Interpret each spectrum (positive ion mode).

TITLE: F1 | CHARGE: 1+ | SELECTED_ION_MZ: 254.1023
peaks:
135.0443, 40;
148.0757, 35;
150.0553, 40 "C8H8NO2+";
176.0704, 87 "C10H10NO2+";
180.0655, 64 "C9H10NO3+";
186.0549, 20;
194.0810, 36;
204.0655, 341 "C11H10NO3+";
222.0760, 149 "C11H12NO4+";
240.0864, 999 "C11H14NO5+";
254.1020, 88 "C12H16NO5+ precursor"
//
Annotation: Likely formula C12H15NO5 ([M+H]+, ion C12H16NO5+). Eluted at 2.8 min.

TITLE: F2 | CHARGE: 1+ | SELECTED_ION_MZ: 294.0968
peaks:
87.0446, 268 "C4H7O2+";
176.0339, 102 "C9H6NO3+";
208.0603, 999 "C10H10NO4+";
221.1176, 27;
232.0972, 122 "C13H14NO3+";
241.0163, 29;
276.0562, 35;
276.0859, 241;
294.0966, 207 "C14H16NO6+ precursor"
//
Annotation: Likely formula C14H15NO6 ([M+H]+, ion C14H16NO6+). Eluted at 3.2 min.

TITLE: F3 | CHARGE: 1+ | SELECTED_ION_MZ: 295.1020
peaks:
81.0341, 85 "C5H5O+";
85.0289, 668 "C4H5O2+";
87.0446, 649 "C4H7O2+";
90.9770, 80;
97.0288, 999 "C5H5O2+";
97.1016, 313 "C7H13+";
99.0447, 108 "C5H7O2+";
103.0398, 64 "C4H7O3+";
109.0292, 35;
115.0392, 988 "C5H7O3+";
115.1120, 127 "C7H15O+";
123.0441, 27;
127.0389, 172 "C6H7O3+";
133.0496, 507 "C5H9O4+";
145.0494, 252 "C6H9O4+";
161.0449, 42 "C6H9O5+";
169.0499, 62 "C8H9O4+";
189.0144, 28;
193.0504, 26;
243.0886, 30;
259.0824, 38;
277.0929, 69 "C11H17O8+"
//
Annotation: The ion is C11H19O9+. Eluted at 3.0 min.

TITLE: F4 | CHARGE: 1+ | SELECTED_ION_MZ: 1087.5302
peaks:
83.0498, 491 "C5H7O+";
85.0290, 999 "C4H5O2+";
95.0859, 243 "C7H11+";
97.0288, 518 "C5H5O2+";
107.0859, 308 "C8H11+";
111.0443, 469 "C6H7O2+";
129.0547, 466 "C6H9O3+";
133.1012, 229 "C10H13+";
135.1169, 352 "C10H15+";
145.1014, 196 "C11H13+";
147.1167, 211 "C11H15+";
161.1331, 192 "C12H17+";
175.1479, 335 "C13H19+";
187.1480, 547 "C14H19+";
201.1633, 220 "C15H21+";
205.1587, 977 "C14H21O+";
213.1634, 202 "C16H21+";
259.1685, 251;
395.2951, 302 "C27H39O2+";
407.3322, 209 "C29H43O+";
435.3260, 369 "C30H43O2+";
453.3357, 392 "C30H45O3+"
//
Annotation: The ion is C53H83O23+. Likely class: Prenol lipids. Eluted at 4.0 min.

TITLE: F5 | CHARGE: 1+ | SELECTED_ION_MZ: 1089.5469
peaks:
83.0496, 361 "C5H7O+";
85.0289, 999 "C4H5O2+";
95.0860, 176 "C7H11+";
97.0291, 258 "C5H5O2+";
107.0858, 152 "C8H11+";
111.0442, 529 "C6H7O2+";
119.0858, 199 "C9H11+";
129.0548, 444 "C6H9O3+";
133.1014, 151 "C10H13+";
145.1011, 161 "C11H13+";
159.1169, 211 "C12H15+";
173.1328, 189 "C13H17+";
175.1483, 151 "C13H19+";
187.1480, 697 "C14H19+";
199.1488, 189 "C15H19+";
201.1631, 380;
203.1433, 368 "C14H19O+";
213.1637, 169 "C16H21+";
239.0916, 180 "C12H15O5+";
449.3041, 220;
467.3152, 266 "C30H43O4+";
485.3254, 187
//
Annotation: The ion is C53H85O23+. Eluted at 3.8 min.

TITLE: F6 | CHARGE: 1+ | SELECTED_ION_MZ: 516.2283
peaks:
81.0341, 115 "C5H5O+";
82.0692, 31;
85.0289, 664 "C4H5O2+";
86.0282, 30;
87.0082, 244 "C3H3O3+";
90.9773, 40;
94.0165, 32;
97.0288, 475 "C5H5O2+";
99.0443, 180 "C5H7O2+";
105.0185, 722 "C3H5O4+";
109.0287, 275 "C6H5O2+";
127.0390, 999 "C6H7O3+";
140.0680, 422;
145.0492, 270 "C6H9O4+";
159.0286, 101 "C6H7O5+";
177.1699, 29;
188.2433, 31;
213.0396, 74 "C9H9O6+";
231.0497, 348 "C9H11O7+";
249.0594, 80;
491.5344, 35
//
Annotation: Likely formula C20H34O14 ([M+NH4]+, ion C20H38NO14+). Eluted at 3.2 min.

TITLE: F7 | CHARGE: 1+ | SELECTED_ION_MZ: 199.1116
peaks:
95.0496, 129 "C6H7O+";
106.9922, 57;
121.0652, 39;
123.0444, 52;
125.0028, 48;
129.0701, 37;
140.0467, 569;
141.0701, 50 "C11H9+";
143.0851, 110 "C11H11+";
153.0547, 57;
155.0703, 109;
156.0932, 447 "C12H12+•";
157.1014, 57 "C12H13+";
158.0029, 78;
165.0702, 81 "C13H9+";
166.0777, 267 "C13H10+•";
167.0340, 112;
171.1166, 314 "C13H15+";
181.0495, 72;
181.1010, 999 "C14H13+";
184.0879, 133 "C13H12O+•";
199.1115, 595 "C14H15O+ precursor"
//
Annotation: The ion is C14H15O+. Eluted at 2.7 min.

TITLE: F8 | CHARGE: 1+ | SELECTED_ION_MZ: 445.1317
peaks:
86.0370, 27;
103.8773, 26;
130.8848, 32;
154.9403, 27;
215.0318, 107;
233.0423, 37 "C10H10NaO5+";
247.0583, 134 "C11H12NaO5+";
264.1989, 32;
283.0796, 62 "C11H16NaO7+";
310.2231, 31;
310.2598, 44;
344.8140, 27;
445.1318, 999 "C17H26NaO12+ precursor"
//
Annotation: The ion is C17H26NaO12+. Eluted at 2.6 min.

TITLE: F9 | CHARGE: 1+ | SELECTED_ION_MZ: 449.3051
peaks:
95.0860, 357 "C7H11+";
105.0701, 351 "C8H9+";
107.0858, 332 "C8H11+";
109.1015, 255 "C8H13+";
119.0856, 488 "C9H11+";
133.1011, 397 "C10H13+";
145.1011, 354 "C11H13+";
157.1010, 322 "C12H13+";
159.1169, 370 "C12H15+";
161.1320, 303 "C12H17+";
173.1327, 304 "C13H17+";
175.1477, 443 "C13H19+";
187.1479, 543 "C14H19+";
197.1322, 366 "C15H17+";
199.1481, 447 "C15H19+";
201.1637, 443 "C15H21+";
203.1432, 247 "C14H19O+";
237.1633, 698 "C18H21+";
385.2889, 318 "C29H37+";
403.2998, 574 "C29H39O+";
431.2943, 329 "C30H39O2+";
449.3070, 999 "C30H41O3+ precursor"
//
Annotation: The ion is C30H41O3+. Likely class: Prenol lipids. Eluted at 3.8 min.

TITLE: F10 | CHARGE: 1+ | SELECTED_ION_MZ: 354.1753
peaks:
81.0340, 147 "C5H5O+";
85.0289, 917 "C4H5O2+";
87.0082, 435 "C3H3O3+";
97.0288, 473 "C5H5O2+";
99.0444, 159 "C5H7O2+";
105.0186, 999 "C3H5O4+";
108.0447, 30;
109.0287, 315 "C6H5O2+";
127.0391, 909 "C6H7O3+";
129.0181, 31;
145.0495, 279 "C6H9O4+";
147.0284, 21;
159.0287, 155 "C6H7O5+";
189.0388, 24;
213.0388, 31;
231.0497, 253;
249.0602, 32;
263.9712, 30
//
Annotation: Likely formula C14H24O9 ([M+NH4]+, ion C14H28NO9+). Likely class: Fatty Acyls. Eluted at 3.4 min.
Structure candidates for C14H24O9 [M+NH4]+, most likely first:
CC(C)CCOC1OC(COC(=O)CC(=O)O)C(O)C(O)C1O (in silico), p=7%
CCCCCOC1OC(COC(=O)CC(=O)O)C(O)C(O)C1O (in silico), p=5%
none of these, p=88%

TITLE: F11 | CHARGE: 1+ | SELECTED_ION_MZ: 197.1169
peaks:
79.0547, 32;
91.0546, 136 "C7H7+";
93.0703, 67 "C7H9+";
95.0860, 530 "C7H11+";
105.0701, 59 "C8H9+";
107.0858, 225 "C8H11+";
109.0651, 45 "C7H9O+";
117.0701, 106 "C9H9+";
119.0493, 38;
119.0857, 999 "C9H11+";
131.0855, 148 "C10H11+";
133.1013, 76 "C10H13+";
135.0804, 464 "C9H11O+";
135.1167, 126 "C10H15+";
137.0595, 46 "C8H9O2+";
137.0961, 55 "C9H13O+";
146.0726, 839 "C10H10O+•";
147.0804, 577 "C10H11O+";
161.0960, 154 "C11H13O+";
165.0547, 51;
167.1066, 362 "C10H15O2+";
179.1069, 266 "C11H15O2+"
//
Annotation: The ion is C11H17O3+. Eluted at 3.4 min.

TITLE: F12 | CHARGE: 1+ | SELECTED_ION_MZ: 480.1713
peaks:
85.0290, 194 "C4H5O2+";
89.9303, 22;
93.0342, 27 "C6H5O+";
97.0290, 242 "C5H5O2+";
111.0445, 89 "C6H7O2+";
115.0391, 211 "C5H7O3+";
125.0602, 195 "C7H9O2+";
127.0395, 79 "C6H7O3+";
133.0505, 34 "C5H9O4+";
145.0501, 81 "C6H9O4+";
151.0389, 125 "C8H7O3+";
169.0494, 999 "C8H9O4+";
204.0686, 24;
250.7662, 22;
291.6861, 20;
304.1245, 20;
310.3032, 33;
408.2704, 25
//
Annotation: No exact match. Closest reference: Primeverin, COC(=O)c1ccc(OC)cc1OC1OC(COC2OCC(O)C(O)C2O)C(O)C(O)C1O ([M+NH4]+ 494.1868), shifted by -14.0157 (-CH2). (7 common, 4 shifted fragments) So [M+NH4]+ of C19H26O13. The formula is firmer than the structure. Eluted at 2.4 min.

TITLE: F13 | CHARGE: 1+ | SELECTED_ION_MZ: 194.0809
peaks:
107.0492, 44 "C7H7O+";
110.0683, 40;
111.9682, 29;
134.0596, 20;
135.0441, 432 "C8H7O2+";
138.0630, 38;
148.0470, 35;
150.0550, 999 "C8H8NO2+";
162.0536, 24;
165.0549, 21;
166.0580, 130;
176.0419, 23;
176.0707, 120 "C10H10NO2+";
194.0809, 800 "C10H12NO3+ precursor"
//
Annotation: Likely formula C10H11NO3 ([M+H]+, ion C10H12NO3+). Eluted at 2.7 min.

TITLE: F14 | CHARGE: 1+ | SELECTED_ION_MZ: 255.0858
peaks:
79.0547, 200 "C6H7+";
91.0547, 890 "C7H7+";
105.0702, 152 "C8H9+";
109.0651, 207 "C7H9O+";
119.0493, 846 "C8H7O+";
123.0806, 729 "C8H11O+";
135.0440, 179 "C8H7O2+";
137.0596, 163 "C8H9O2+";
147.0439, 658 "C9H7O2+";
151.0753, 627 "C9H11O2+";
163.0388, 422 "C9H7O3+";
165.0546, 433 "C9H9O3+";
179.0702, 999 "C10H11O3+";
181.0495, 288 "C9H9O4+";
191.0338, 993 "C10H7O4+";
195.0652, 280 "C10H11O4+";
197.0807, 525 "C10H13O4+";
205.0494, 447 "C11H9O4+";
209.0446, 190 "C10H9O5+";
209.0800, 127;
223.0599, 425 "C11H11O5+";
241.0703, 846 "C11H13O6+"
//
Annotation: Likely formula C12H14O6 ([M+H]+, ion C12H15O6+). Eluted at 3.2 min.

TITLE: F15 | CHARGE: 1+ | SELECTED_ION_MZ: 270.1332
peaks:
119.0493, 21;
147.0440, 165 "C9H7O2+";
161.0229, 36;
165.0546, 59 "C9H9O3+";
175.0389, 425 "C10H7O3+";
193.0495, 999 "C10H9O4+";
207.0650, 216 "C11H11O4+";
211.0601, 140 "C10H11O5+";
225.0756, 165 "C11H13O5+";
226.0536, 22;
252.1236, 23
//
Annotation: Ion formula probably C13H20NO5+. Eluted at 3.2 min.

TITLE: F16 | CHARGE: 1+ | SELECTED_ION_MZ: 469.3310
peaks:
95.0859, 665 "C7H11+";
107.0858, 458 "C8H11+";
119.0857, 886 "C9H11+";
121.1012, 481 "C9H13+";
133.1013, 623 "C10H13+";
145.1013, 658 "C11H13+";
147.1168, 515 "C11H15+";
159.1168, 820 "C12H15+";
161.1323, 558 "C12H17+";
173.1324, 471 "C13H17+";
175.1480, 502 "C13H19+";
177.1632, 423 "C13H21+";
187.1481, 999 "C14H19+";
189.1636, 779 "C14H21+";
199.1483, 505 "C15H19+";
201.1640, 867 "C15H21+";
203.1431, 518 "C14H19O+";
203.1792, 621 "C15H23+";
217.1584, 541 "C15H21O+";
393.3165, 389;
405.3146, 545 "C29H41O+";
451.3189, 423
//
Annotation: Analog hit: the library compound | C=C(C)C1CCC2(C(=O)O)CCC3(C)C(CCC4C5(C)CCC(=O)C(C)(C)C5C(O)CC43C)C12 | [M+H]+ | delta -2.0157 | -H2. (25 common, 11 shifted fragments) Ion C30H45O4+, neutral C30H44O4. Suggests two fewer hydrogens (one more ring or double bond). The formula is firmer than the structure. Eluted at 3.9 min.

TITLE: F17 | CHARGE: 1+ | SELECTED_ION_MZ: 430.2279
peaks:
81.0340, 26;
85.0289, 999 "C4H5O2+";
91.0395, 57 "C3H7O3+";
97.0288, 255 "C5H5O2+";
99.0445, 49 "C5H7O2+";
109.0288, 103 "C6H5O2+";
127.0391, 403 "C6H7O3+";
145.0495, 663 "C6H9O4+";
163.0601, 134 "C6H11O5+"
//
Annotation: Likely formula C17H32O11 ([M+NH4]+, ion C17H36NO11+). Likely class: Fatty Acyls. Eluted at 2.9 min.
Structure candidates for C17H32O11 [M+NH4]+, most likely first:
CCCCCOC1OC(CO)C(OC2OC(CO)C(O)C(O)C2O)C(O)C1O, p=7%
CCCC(C)OC1OC(COC2OC(CO)C(O)C(O)C2O)C(O)C(O)C1O, p=4%
Isopentyl gentiobioside, CC(C)CCOC1OC(COC2OC(CO)C(O)C(O)C2O)C(O)C(O)C1O, p=3%
none of these, p=86%

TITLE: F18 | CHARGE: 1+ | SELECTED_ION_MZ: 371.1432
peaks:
85.0290, 45 "C4H5O2+";
97.0289, 20;
118.0652, 22;
127.0388, 21;
146.0600, 114 "C9H8NO+";
149.0596, 40 "C9H9O2+";
174.0549, 999 "C10H8NO2+";
177.0543, 70 "C10H9O3+";
191.0701, 52 "C11H11O3+";
336.1081, 105 "C16H18NO7+"
//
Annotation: Likely formula C16H19NO8 ([M+NH4]+, ion C16H23N2O8+). Eluted at 2.3 min.
Structure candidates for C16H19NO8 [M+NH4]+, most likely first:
O=C(O)Cc1cn(OC2OC(CO)C(O)C(O)C2O)c2ccccc12, p=13%
2-oxindole-3-acetyl-glucose, O=C(CC1C(=O)Nc2ccccc21)OC1OC(CO)C(O)C(O)C1O, p=4%
none of these, p=83%

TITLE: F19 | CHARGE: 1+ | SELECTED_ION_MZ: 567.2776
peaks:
109.0094, 27;
133.0653, 107 "C9H9O+";
134.8338, 26;
177.0548, 111 "C10H9O3+";
181.0497, 110 "C9H9O4+";
182.1857, 31;
195.0652, 952 "C10H11O4+";
307.1791, 32;
522.1989, 35;
567.2774, 999 "C27H44NaO11+ precursor"
//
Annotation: Likely formula C27H44O11 ([M+Na]+, ion C27H44NaO11+). This ion alone may not settle the call. Eluted at 3.8 min.

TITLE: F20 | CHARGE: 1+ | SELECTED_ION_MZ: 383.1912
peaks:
85.0289, 860 "C4H5O2+";
87.0445, 530 "C4H7O2+";
97.0288, 950 "C5H5O2+";
115.0391, 999 "C5H7O3+";
127.0390, 280 "C6H7O3+";
133.0496, 567 "C5H9O4+";
145.0497, 464 "C6H9O4+";
312.2781, 67;
330.2964, 64
//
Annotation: Likely formula C16H30O10 ([M+H]+, ion C16H31O10+). Eluted at 3.0 min.

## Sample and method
Organism or sample type: Stachytarpheta cayennensis
Instrument: Q Exactive
Material: plant
Extract: methanol-water (4:1)
Latitude and longitude as deposited: 21.63 N, 158.05 W
Method: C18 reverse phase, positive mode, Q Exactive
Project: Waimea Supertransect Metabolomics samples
